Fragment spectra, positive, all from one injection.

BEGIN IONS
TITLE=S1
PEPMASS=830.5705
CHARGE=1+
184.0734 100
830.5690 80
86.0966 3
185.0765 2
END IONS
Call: Composition C48H81NO8P+; not identified further. Class: Glycerophospholipids.

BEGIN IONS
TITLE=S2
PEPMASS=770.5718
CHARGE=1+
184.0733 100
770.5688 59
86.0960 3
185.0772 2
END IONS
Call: C43H81NO8P+; most likely C43H80NO8P as [M+H]+. No structure assigned. Class: Glycerophospholipids.

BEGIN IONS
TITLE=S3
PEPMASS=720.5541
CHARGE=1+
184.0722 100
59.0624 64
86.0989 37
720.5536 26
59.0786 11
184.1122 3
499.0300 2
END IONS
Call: Lipid: PC 31:0 (C39H78NO8P, [M+H]+). Only the total of carbons and double bonds is known.

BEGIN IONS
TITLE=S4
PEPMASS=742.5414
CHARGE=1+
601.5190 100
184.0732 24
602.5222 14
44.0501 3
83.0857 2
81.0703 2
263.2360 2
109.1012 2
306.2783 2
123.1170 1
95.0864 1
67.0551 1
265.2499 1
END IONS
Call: Main product ions: 601.5190 C39H69O4+, 184.0732 C5H15NO4P+. Composition C41H77NO8P+; not identified further. Class: Glycerophospholipids.

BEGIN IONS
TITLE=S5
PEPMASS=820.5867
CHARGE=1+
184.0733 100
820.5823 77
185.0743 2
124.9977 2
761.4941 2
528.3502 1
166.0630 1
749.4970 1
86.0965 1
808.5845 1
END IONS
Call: Composition C47H83NO8P+; not identified further. Class: Glycerophospholipids.

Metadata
Sample origin: Homo sapiens
Instrument: 6545 Q-TOF LC/MS
Dose: 10 uL injection
Dataset: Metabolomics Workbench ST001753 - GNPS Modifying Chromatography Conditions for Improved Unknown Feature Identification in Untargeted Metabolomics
